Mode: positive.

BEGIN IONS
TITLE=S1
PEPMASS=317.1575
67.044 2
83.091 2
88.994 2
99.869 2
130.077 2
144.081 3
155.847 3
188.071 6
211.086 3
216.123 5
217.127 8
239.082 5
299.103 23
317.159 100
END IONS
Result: Unknown. RT = 1.6 min

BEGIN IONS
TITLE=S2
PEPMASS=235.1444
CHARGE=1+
72.081 9
89.107 9 C4H13N2+
91.054 1 C7H7+
115.087 2
119.049 3 C8H7O+
147.044 100 C9H7O2+
218.118 17 C13H16NO2+
235.144 14 C13H19N2O2+ (precursor)
END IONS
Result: C13H18N2O2, [M+H]+: Coumaroyl putrescin or an isomer (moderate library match). NCCCCNC(=O)C=Cc1ccc(O)cc1. (Phenylpropanoids and polyketides / Cinnamic acids and derivatives). RT = 1.5 min

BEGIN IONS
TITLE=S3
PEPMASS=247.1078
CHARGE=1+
60.081 45 C3H10N+
118.065 4 C8H8N+
144.081 13 C10H10N+
146.060 47 C9H8NO+
156.081 47 C11H10N+
160.076 4
170.060 9 C11H8NO+
174.091 12 C11H12NO+
184.075 6 C12H10NO+
188.071 100 C11H10NO2+
202.087 5 C12H12NO2+
229.098 6 C13H13N2O2+
230.081 10 C13H12NO3+
247.110 6 C13H15N2O3+ (precursor)
END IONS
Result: C13H15N2O3+; most likely C13H14N2O3 as [M+H]+. No structure assigned. (p = 0.81). RT = 1.4 min

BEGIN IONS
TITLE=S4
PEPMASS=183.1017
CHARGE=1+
57.034 17 C3H5O+
71.050 21 C4H7O+
93.070 13 C7H9+
95.086 17 C7H11+
99.044 62 C5H7O2+
109.065 28 C7H9O+
109.101 16 C8H13+
119.086 17 C9H11+
123.080 100 C8H11O+
124.076 13
137.096 63 C9H13O+
155.107 20 C9H15O2+
165.091 80 C10H13O2+
183.102 54 C10H15O3+ (precursor)
END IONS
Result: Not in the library, but it fragments like Dihydroactinidiolide (CC1(C)CCCC2(C)OC(=O)C=C12) offset by +1.9793 = +O -CH2. Ion C10H15O3+, neutral C10H14O3. The link is tentative. RT = 1.5 min

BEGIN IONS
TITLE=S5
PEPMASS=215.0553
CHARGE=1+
95.050 1
109.066 1
113.060 1
127.039 1
137.060 1
141.018 8 C6H5O4+
141.056 2
151.076 2
155.070 5
169.050 41 C8H9O4+
169.076 2
187.075 1
197.044 100 C9H9O5+
215.054 23 C9H11O6+ (precursor)
END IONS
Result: C9H11O6+; most likely C9H10O6 as [M+H]+. No structure assigned. (p = 0.95). RT = 1.4 min.
Structure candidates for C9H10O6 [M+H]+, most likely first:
- CC1OC(=O)C(C(=O)CCC(=O)O)=C1O 0.37
- 2-(3-hydroxy-5-oxo-4-propanoyl-2H-furan-2-yl)acetic acid, CCC(=O)C1=C(O)C(CC(=O)O)OC1=O 0.05
- CC(O)C(=O)c1oc(CO)cc(=O)c1O 0.03
- not listed 0.55

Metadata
Source given for the study: environmental samples
Acquired on: Q Exactive
This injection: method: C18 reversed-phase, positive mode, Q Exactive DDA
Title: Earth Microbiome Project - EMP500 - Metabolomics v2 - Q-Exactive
